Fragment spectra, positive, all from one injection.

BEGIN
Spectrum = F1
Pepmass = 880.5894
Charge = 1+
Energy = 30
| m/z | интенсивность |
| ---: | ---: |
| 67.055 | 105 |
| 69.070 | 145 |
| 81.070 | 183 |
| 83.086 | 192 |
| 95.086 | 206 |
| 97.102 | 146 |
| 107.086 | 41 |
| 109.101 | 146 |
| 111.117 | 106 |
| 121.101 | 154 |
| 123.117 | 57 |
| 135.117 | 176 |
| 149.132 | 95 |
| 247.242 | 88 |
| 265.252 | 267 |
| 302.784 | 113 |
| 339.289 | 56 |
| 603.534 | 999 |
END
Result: Main product ions: 135.117 C10H15+, 95.086 C7H11+, 83.086 C6H11+, 81.070 C6H9+. Level 3: PI 36:2 | C45H83O13P | [M+NH4]+. Sum composition; the individual chains are not resolved. Observed at 11.3 min.

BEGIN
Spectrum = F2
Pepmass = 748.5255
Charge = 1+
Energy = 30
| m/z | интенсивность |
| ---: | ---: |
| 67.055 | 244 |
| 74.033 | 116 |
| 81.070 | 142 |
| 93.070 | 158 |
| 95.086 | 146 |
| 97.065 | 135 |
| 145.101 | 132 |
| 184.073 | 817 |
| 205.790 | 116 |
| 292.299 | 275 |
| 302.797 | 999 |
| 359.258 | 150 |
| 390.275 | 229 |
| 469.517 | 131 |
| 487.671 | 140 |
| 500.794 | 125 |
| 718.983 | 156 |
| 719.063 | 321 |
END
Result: Formula only (level 4): ion C43H75NO7P+; adduct uncertain. Observed at 11.2 min.

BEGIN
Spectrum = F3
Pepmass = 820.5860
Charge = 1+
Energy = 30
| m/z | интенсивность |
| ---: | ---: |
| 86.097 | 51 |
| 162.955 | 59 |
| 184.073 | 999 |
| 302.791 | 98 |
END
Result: Assigned ions: 184.073 C5H15NO4P+, 86.097 C5H12N+. Level 4: C47H83NO8P+. Observed at 11.2 min.

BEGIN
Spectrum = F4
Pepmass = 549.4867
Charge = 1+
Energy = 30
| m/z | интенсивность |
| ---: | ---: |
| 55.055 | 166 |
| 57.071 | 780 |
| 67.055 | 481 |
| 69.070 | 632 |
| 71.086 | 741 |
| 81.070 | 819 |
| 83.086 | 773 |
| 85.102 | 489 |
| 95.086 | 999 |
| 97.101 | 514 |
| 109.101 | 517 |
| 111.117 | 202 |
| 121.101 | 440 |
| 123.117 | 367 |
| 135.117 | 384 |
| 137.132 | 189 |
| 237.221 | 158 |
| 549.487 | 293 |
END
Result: The ion is C35H65O4+. Likely class: Glycerolipids. (p = 1.00). Observed at 11.2 min.

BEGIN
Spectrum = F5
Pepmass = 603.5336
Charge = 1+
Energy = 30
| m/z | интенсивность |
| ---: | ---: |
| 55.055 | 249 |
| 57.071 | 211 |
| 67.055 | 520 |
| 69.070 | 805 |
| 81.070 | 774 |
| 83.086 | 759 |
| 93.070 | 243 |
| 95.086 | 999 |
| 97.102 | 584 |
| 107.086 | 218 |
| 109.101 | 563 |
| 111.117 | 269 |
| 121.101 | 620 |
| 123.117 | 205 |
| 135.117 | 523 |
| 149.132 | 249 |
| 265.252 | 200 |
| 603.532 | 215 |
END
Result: The ion is C39H71O4+. Likely class: Glycerolipids. (p = 1.00). Observed at 11.3 min.

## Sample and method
Mass spectrometer: Thermo Q Exactive HF-X Orbitrap
Run type: pooled QC
Method: data-dependent MS2, positive mode
This injection: chromatography: Reversed phase; Thermo Accucore C30 (150 x 2.1mm,2.6um); material: Hep3B Cells
Dataset: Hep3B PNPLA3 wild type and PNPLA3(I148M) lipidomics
